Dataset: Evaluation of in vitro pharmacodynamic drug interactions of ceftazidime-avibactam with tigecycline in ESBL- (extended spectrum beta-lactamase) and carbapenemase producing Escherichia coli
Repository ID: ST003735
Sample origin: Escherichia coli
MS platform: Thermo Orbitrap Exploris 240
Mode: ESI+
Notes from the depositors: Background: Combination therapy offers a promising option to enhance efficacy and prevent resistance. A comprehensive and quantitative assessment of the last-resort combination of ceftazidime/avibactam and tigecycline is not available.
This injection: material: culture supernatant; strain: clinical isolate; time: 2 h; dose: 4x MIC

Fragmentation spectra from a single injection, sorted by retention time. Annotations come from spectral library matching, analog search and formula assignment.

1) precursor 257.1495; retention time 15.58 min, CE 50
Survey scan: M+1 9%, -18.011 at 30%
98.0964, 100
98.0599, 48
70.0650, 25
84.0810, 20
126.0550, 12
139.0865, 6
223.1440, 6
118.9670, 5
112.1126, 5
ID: Ion C12H21N2O4+, likely [M+H]+ of C12H20N2O4; structure open. Likely class: Carboxylic acids and derivatives.
Ranked candidates for C12H20N2O4 [M+H]+: CCC(C)C(NC(=O)CN1CCCC1=O)C(=O)O, p=10%; CC(C)CC(NC(=O)C1CCCN1C=O)C(=O)O (in silico), p=6%; CCC(C)C(NC(=O)C1CCCN1C=O)C(=O)O (in silico), p=5%; CC(C)CC(NC(=O)CN1CCCC1=O)C(=O)O, p=3%; something else, p=76%
Annotated peaks: 139.0865 = C7H11N2O+; 126.0550 = C6H8NO2+; 112.1126 = C7H14N+; 98.0964 = C6H12N+; 98.0599 = C5H8NO+; 84.0810 = C5H10N+; 70.0650 = C4H8N+

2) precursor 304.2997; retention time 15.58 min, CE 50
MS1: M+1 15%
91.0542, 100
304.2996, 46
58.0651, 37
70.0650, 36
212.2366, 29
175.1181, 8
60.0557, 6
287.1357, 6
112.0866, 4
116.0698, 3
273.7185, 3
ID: The ion is C21H38N+.
Annotated peaks: 304.2996 = C21H38N+ precursor; 212.2366 = C14H30N+ loss of C7H8; 91.0542 = C7H7+; 70.0650 = C4H8N+; 58.0651 = C3H8N+

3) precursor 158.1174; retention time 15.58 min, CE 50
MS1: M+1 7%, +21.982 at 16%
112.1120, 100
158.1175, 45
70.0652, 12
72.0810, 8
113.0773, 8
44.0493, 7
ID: Ion C8H16NO2+, likely [M+H]+ of C8H15NO2; structure open. Likely class: Carboxylic acids and derivatives.
Ranked candidates for C8H15NO2 [M+H]+: 1-methylazepane-2-carboxylic acid, CN1CCCCCC1C(=O)O, p=15%; 1,5-dimethylpiperidine-2-carboxylic acid, CC1CCC(C(=O)O)N(C)C1, p=3%; something else, p=82%
Annotated peaks: 158.1175 = C8H16NO2+ precursor; 112.1120 = C7H14N+ loss of CH2O2; 72.0810 = C4H10N+ loss of C4H6O2; 70.0652 = C4H8N+ loss of C4H8O2; 44.0493 = C2H6N+

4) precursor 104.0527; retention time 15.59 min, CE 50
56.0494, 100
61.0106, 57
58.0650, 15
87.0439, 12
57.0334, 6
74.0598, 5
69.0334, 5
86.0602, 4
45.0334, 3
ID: The ion is C4H10NS+. Possibly formed in the source.
Annotated peaks: 61.0106 = C2H5S+ loss of C2H5N; 58.0650 = C3H8N+ loss of CH2S; 56.0494 = C3H6N+ loss of CH4S

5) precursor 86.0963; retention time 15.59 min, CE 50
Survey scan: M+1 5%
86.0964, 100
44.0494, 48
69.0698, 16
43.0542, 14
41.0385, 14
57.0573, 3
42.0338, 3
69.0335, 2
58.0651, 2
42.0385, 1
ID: The ion is C5H12N+. Possibly formed in the source.
Annotated peaks: 86.0964 = C5H12N+ precursor; 69.0698 = C5H9+ loss of NH3; 44.0494 = C2H6N+ loss of C3H6; 43.0542 = C3H7+ loss of C2H5N; 42.0338 = C2H4N+ loss of C3H8; 41.0385 = C3H5+ loss of C2H7N

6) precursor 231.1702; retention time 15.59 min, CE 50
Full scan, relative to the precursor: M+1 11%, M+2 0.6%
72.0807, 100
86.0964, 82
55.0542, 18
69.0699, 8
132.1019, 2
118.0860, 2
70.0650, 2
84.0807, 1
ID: [M+H]+ of ValylIsoleucine (C11H22N2O3); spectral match. CCC(C)C(NC(=O)C(N)C(C)C)C(=O)O Isomers are not excluded.
Annotated peaks: 132.1019 = C6H14NO2+ loss of C5H9NO; 86.0964 = C5H12N+; 84.0807 = C5H10N+; 72.0807 = C4H10N+; 70.0650 = C4H8N+; 55.0542 = C4H7+

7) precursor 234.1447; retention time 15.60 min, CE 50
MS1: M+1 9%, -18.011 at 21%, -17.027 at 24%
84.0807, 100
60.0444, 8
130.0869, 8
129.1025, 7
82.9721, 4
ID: Ion C9H20N3O4+, likely [M+H]+ of C9H19N3O4; structure open.
Ranked candidates for C9H19N3O4 [M+H]+: Seryl-lysine, NCCCCC(NC(=O)C(N)CO)C(=O)O, p=33%; Lysyl-serine, NCCCCC(N)C(=O)NC(CO)C(=O)O, p=5%; something else, p=62%
Annotated peaks: 130.0869 = C6H12NO2+; 129.1025 = C6H13N2O+; 84.0807 = C5H10N+; 60.0444 = C2H6NO+

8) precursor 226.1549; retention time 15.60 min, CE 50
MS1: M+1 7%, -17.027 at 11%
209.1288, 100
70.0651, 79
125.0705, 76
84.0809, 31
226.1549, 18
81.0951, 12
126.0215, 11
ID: Ion C11H20N3O2+, likely [M+H]+ of C11H19N3O2; structure open.
Ranked candidates for C11H19N3O2 [M+H]+: NCCCCC1NC(=O)C2CCCN2C1=O, p=30%; something else, p=70%
Annotated peaks: 226.1549 = C11H20N3O2+ precursor; 209.1288 = C11H17N2O2+ loss of NH3; 125.0705 = C6H9N2O+; 84.0809 = C5H10N+; 70.0651 = C4H8N+

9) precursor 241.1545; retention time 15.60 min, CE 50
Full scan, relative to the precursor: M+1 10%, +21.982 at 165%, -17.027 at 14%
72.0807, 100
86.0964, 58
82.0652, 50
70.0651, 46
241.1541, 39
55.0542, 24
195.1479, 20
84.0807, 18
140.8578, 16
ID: The ion is C12H21N2O3+. Likely class: Carboxylic acids and derivatives.
Annotated peaks: 241.1541 = C12H21N2O3+ precursor; 86.0964 = C5H12N+; 84.0807 = C5H10N+; 82.0652 = C5H8N+; 72.0807 = C4H10N+; 70.0651 = C4H8N+; 55.0542 = C4H7+

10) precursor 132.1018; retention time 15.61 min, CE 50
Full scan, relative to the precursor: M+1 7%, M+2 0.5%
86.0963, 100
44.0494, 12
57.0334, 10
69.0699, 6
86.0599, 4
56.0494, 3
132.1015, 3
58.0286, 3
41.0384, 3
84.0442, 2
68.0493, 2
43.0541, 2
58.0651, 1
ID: Formula C6H13NO2, ion [M+H]+. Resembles Leucine (C(=O)(O)C(N)CC(C)C) but not peak for peak; possibly an isomer. The isomer Norleucine (CCCCC(N)C(=O)O) fits about as well.
Annotated peaks: 132.1015 = C6H14NO2+ precursor; 86.0963 = C5H12N+ loss of CH2O2; 69.0699 = C5H9+ loss of CH5NO2; 44.0494 = C2H6N+ loss of C4H8O2; 43.0541 = C3H7+ loss of C3H7NO2; 41.0384 = C3H5+ loss of C3H9NO2

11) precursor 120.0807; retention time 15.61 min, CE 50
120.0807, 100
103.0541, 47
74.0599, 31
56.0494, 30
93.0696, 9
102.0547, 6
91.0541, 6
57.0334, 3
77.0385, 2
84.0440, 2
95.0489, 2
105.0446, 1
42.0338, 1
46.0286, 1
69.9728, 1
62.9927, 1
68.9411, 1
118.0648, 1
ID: The ion is C8H10N+. Possibly formed in the source.
Annotated peaks: 120.0807 = C8H10N+ precursor; 103.0541 = C8H7+ loss of NH3; 93.0696 = C7H9+ loss of HCN; 91.0541 = C7H7+ loss of CH3N; 77.0385 = C6H5+ loss of C2H5N; 56.0494 = C3H6N+ loss of C5H4

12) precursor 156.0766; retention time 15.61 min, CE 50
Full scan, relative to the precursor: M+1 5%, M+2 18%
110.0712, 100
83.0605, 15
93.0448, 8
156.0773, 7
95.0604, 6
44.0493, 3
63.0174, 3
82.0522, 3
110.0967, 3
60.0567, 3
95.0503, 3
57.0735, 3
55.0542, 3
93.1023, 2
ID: Level 2: histidine | C6H9N3O2 | [M+H]+ | O=C(O)C(N)Cc1cnc[nH]1.
Annotated peaks: 156.0773 = C6H10N3O2+ precursor; 110.0712 = C5H8N3+ histidine immonium; 95.0604 = C5H7N2+ loss of CH3NO2; 93.0448 = C5H5N2+ loss of CH5NO2; 83.0605 = C4H7N2+ (piece *Cc1cnc[nH]1)

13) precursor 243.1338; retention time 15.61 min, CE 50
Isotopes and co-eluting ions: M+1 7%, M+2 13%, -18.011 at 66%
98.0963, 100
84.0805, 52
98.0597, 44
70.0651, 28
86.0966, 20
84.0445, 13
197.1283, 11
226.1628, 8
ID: The ion is C11H19N2O4+.
Annotated peaks: 197.1283 = C10H17N2O2+ loss of CH2O2; 98.0963 = C6H12N+; 98.0597 = C5H8NO+; 86.0966 = C5H12N+; 84.0805 = C5H10N+; 84.0445 = C4H6NO+; 70.0651 = C4H8N+

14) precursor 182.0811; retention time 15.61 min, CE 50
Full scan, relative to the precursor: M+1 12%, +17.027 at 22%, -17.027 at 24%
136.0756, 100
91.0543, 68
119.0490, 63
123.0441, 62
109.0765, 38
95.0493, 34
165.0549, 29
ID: Neutral formula C9H11NO3 ([M+H]+); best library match Tyrosine, SMILES c1(O)ccc(CC(N)C(=O)O)cc1.
Annotated peaks: 165.0549 = C9H9O3+ loss of NH3; 136.0756 = C8H10NO+ loss of CH2O2; 123.0441 = C7H7O2+ loss of C2H5NO; 119.0490 = C8H7O+ loss of CH5NO2; 95.0493 = C6H7O+ loss of C3H5NO2; 91.0543 = C7H7+ loss of C2H5NO3

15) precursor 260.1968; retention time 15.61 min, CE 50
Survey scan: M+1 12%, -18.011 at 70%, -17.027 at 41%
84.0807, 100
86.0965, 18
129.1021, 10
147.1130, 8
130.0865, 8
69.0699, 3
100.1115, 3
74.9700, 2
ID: Level 2: H-Lys-Leu-OH | C12H25N3O3 | [M+H]+ | CC(C)CC(NC(=O)C(N)CCCCN)C(=O)O The isomer Lysyl-Isoleucine (CCC(C)C(NC(=O)C(N)CCCCN)C(=O)O) fits about as well.
Annotated peaks: 147.1130 = C6H15N2O2+; 130.0865 = C6H12NO2+; 129.1021 = C6H13N2O+; 86.0965 = C5H12N+; 84.0807 = C5H10N+

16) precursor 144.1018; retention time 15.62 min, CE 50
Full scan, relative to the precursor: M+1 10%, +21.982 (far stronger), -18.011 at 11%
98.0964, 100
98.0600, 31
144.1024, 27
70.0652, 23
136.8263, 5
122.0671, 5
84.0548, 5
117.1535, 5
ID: The ion is C7H14NO2+.
Annotated peaks: 144.1024 = C7H14NO2+ precursor; 98.0964 = C6H12N+ loss of CH2O2; 98.0600 = C5H8NO+ loss of C2H6O; 70.0652 = C4H8N+ loss of C3H6O2

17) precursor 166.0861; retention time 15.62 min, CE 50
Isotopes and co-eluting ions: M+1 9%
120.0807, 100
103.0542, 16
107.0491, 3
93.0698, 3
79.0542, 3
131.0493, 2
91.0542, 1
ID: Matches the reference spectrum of Phenylalanine. Formula C9H11NO2, ion [M+H]+, structure NC(Cc1ccccc1)C(=O)O.
Annotated peaks: 131.0493 = C9H7O+ loss of H2O + NH3; 120.0807 = C8H10N+ loss of CH2O2; 107.0491 = C7H7O+ loss of C2H5NO; 103.0542 = C8H7+ loss of CH5NO2; 93.0698 = C7H9+ loss of C2H3NO2; 91.0542 = C7H7+ loss of C2H5NO2; 79.0542 = C6H7+ loss of C3H5NO2

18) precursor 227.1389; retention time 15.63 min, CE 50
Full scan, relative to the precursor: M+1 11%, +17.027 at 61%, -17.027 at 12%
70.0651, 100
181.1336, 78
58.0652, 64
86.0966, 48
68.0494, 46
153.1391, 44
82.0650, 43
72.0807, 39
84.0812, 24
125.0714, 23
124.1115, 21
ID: Ion C11H19N2O3+, likely [M+H]+ of C11H18N2O3; structure open.
Ranked candidates for C11H18N2O3 [M+H]+: cyclo(L-Leu-L-4-Hyp), CC(C)CC1NC(=O)C2CC(O)CN2C1=O, p=12%; CC(C)CC1NC(=O)C2C(O)CCN2C1=O, p=10%; CCC(C)C1NC(=O)C2C(O)CCN2C1=O, p=7%; CCC(C)C1NC(=O)C2CCC(O)N2C1=O, p=4%; Staphyloamide A, CCC(C)C1NC(=O)C2(O)CCCN2C1=O, p=4%; something else, p=63%
Annotated peaks: 181.1336 = C10H17N2O+ loss of CH2O2; 153.1391 = C9H17N2+ loss of C2H2O3; 125.0714 = C6H9N2O+; 124.1115 = C8H14N+; 86.0966 = C5H12N+; 84.0812 = C5H10N+; 82.0650 = C5H8N+; 72.0807 = C4H10N+; 70.0651 = C4H8N+; 68.0494 = C4H6N+; 58.0652 = C3H8N+

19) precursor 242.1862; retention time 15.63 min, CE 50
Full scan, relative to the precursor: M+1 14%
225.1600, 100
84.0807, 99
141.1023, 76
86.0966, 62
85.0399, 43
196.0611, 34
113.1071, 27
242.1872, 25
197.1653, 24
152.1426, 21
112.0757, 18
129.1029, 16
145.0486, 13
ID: Ion C12H24N3O2+, likely [M+H]+ of C12H23N3O2; structure open.
Ranked candidates for C12H23N3O2 [M+H]+: 3-(4-aminobutyl)-6-(2-methylpropyl)piperazine-2,5-dione, CC(C)CC1NC(=O)C(CCCCN)NC1=O, p=34%; 3-(4-aminobutyl)-6-[(2S)-butan-2-yl]piperazine-2,5-dione, CCC(C)C1NC(=O)C(CCCCN)NC1=O (in silico), p=12%; something else, p=54%
Annotated peaks: 242.1872 = C12H24N3O2+ precursor; 225.1600 = C12H21N2O2+ loss of NH3; 197.1653 = C11H21N2O+ loss of CH3NO; 152.1426 = C10H18N+ loss of C2H6N2O2; 141.1023 = C7H13N2O+; 129.1029 = C6H13N2O+; 113.1071 = C6H13N2+; 112.0757 = C6H10NO+; 86.0966 = C5H12N+; 85.0399 = C3H5N2O+; 84.0807 = C5H10N+

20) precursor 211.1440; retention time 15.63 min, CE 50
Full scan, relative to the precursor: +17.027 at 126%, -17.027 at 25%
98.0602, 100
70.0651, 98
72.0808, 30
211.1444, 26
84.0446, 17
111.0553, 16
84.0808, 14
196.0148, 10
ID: The ion is C11H19N2O2+.
Annotated peaks: 211.1444 = C11H19N2O2+ precursor; 111.0553 = C5H7N2O+; 98.0602 = C5H8NO+; 84.0808 = C5H10N+; 84.0446 = C4H6NO+; 72.0808 = C4H10N+; 70.0651 = C4H8N+

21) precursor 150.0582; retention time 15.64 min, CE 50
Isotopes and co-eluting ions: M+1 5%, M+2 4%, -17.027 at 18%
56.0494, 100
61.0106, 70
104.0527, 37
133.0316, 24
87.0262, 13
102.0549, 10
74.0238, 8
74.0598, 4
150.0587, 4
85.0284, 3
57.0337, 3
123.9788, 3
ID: [M+H]+ of Methionine (C5H11NO2S); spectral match. CSCCC(N)C(=O)O.
Annotated peaks: 150.0587 = C5H12NO2S+ precursor; 133.0316 = C5H9O2S+ loss of NH3; 104.0527 = C4H10NS+ loss of CH2O2; 102.0549 = C4H8NO2+ loss of CH4S; 87.0262 = C4H7S+ loss of CH5NO2; 85.0284 = C4H5O2+ loss of CH7NS; 74.0598 = C3H8NO+ loss of C2H4OS; 74.0238 = C2H4NO2+ loss of C3H8S; 61.0106 = C2H5S+ loss of C3H7NO2; 57.0337 = C3H5O+ loss of C2H7NOS; 56.0494 = C3H6N+ loss of C2H6O2S

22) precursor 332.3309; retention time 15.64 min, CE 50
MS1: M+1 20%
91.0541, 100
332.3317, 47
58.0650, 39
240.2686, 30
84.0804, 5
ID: [M]+ of C23H42N: Benzyl-dimethyl-tetradecylammonium, CCCCCCCCCCCCCC[N+](C)(C)Cc1ccccc1, or an isomer much like it. Likely class: Benzene and substituted derivatives.
Ranked candidates for C23H42N [M]+: Benzyl-dimethyl-tetradecylammonium, CCCCCCCCCCCCCC[N+](C)(C)Cc1ccccc1, p=96%; something else, p=4%
Annotated peaks: 332.3317 = C23H42N+ precursor; 240.2686 = C16H34N+ loss of C7H8; 91.0541 = C7H7+; 84.0804 = C5H10N+; 58.0650 = C3H8N+

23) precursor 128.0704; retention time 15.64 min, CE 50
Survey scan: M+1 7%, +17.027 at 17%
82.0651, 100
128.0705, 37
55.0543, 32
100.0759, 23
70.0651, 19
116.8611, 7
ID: The ion is C6H10NO2+.
Ranked candidates: O=C(O)C1=NCCCC1 as [M+H]+, p=31%; Isoguvacine, O=C(O)C1=CCNCC1 as [M+H]+, p=7%; O=C(O)C1CCC(O)CN1 as [M+H-H2O]+, p=4%; 4-Methylene-proline, C=C1CNC(C(=O)O)C1 as [M+H]+, p=4%; something else, p=54%
Annotated peaks: 128.0705 = C6H10NO2+ precursor; 100.0759 = C5H10NO+ loss of CO; 82.0651 = C5H8N+ loss of CH2O2; 70.0651 = C4H8N+ loss of C2H2O2; 55.0543 = C4H7+ loss of C2H3NO2

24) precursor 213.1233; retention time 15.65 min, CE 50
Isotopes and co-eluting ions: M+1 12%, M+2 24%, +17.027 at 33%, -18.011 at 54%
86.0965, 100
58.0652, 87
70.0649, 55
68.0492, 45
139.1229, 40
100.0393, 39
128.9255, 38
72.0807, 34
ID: The ion is C10H17N2O3+. Possibly formed in the source.
Annotated peaks: 139.1229 = C8H15N2+ loss of C2H2O3; 100.0393 = C4H6NO2+; 86.0965 = C5H12N+; 72.0807 = C4H10N+; 70.0649 = C4H8N+; 68.0492 = C4H6N+; 58.0652 = C3H8N+

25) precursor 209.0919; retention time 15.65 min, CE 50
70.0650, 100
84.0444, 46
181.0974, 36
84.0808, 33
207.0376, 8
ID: The ion is C10H13N2O3+.
Ranked candidates for C10H14N2O4 [M+H-H2O]+: PyroGlu-Pro, O=C1CCC(C(=O)N2CCCC2C(=O)O)N1, p=29%; something else, p=71%
Annotated peaks: 181.0974 = C9H13N2O2+ loss of CO; 84.0808 = C5H10N+; 84.0444 = C4H6NO+; 70.0650 = C4H8N+

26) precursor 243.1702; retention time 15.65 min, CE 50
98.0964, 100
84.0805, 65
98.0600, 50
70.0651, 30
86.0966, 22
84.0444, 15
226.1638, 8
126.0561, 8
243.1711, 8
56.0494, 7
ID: The ion is C12H23N2O3+.
Annotated peaks: 243.1711 = C12H23N2O3+ precursor; 98.0964 = C6H12N+; 98.0600 = C5H8NO+; 86.0966 = C5H12N+; 84.0805 = C5H10N+; 84.0444 = C4H6NO+; 70.0651 = C4H8N+; 56.0494 = C3H6N+

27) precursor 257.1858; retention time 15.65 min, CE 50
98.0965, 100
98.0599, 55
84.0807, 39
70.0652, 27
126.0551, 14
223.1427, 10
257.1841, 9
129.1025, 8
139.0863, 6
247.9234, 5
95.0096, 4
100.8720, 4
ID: The ion is C13H25N2O3+.
Annotated peaks: 257.1841 = C13H25N2O3+ precursor; 139.0863 = C7H11N2O+; 129.1025 = C6H13N2O+; 126.0551 = C6H8NO2+; 98.0965 = C6H12N+; 98.0599 = C5H8NO+; 84.0807 = C5H10N+; 70.0652 = C4H8N+

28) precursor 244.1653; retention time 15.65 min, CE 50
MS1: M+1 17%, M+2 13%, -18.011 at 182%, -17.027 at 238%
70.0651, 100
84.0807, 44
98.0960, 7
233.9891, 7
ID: Ion C11H22N3O3+, likely [M+H]+ of C11H21N3O3; structure open. Likely class: Carboxylic acids and derivatives.
Ranked candidates for C11H21N3O3 [M+H]+: prolyllysine, NCCCCC(NC(=O)C1CCCN1)C(=O)O, p=15%; N6-Prolyl-Lysine, NC(CCCCNC(=O)C1CCCN1)C(=O)O, p=5%; something else, p=80%
Annotated peaks: 98.0960 = C6H12N+; 84.0807 = C5H10N+; 70.0651 = C4H8N+

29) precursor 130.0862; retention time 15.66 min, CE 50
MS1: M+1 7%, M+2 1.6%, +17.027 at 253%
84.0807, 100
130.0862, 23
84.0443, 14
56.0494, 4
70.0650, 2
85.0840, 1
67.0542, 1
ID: The ion is C6H12NO2+. Likely class: Carboxylic acids and derivatives.
Annotated peaks: 130.0862 = C6H12NO2+ precursor; 84.0807 = C5H10N+ loss of CH2O2; 84.0443 = C4H6NO+ loss of C2H6O
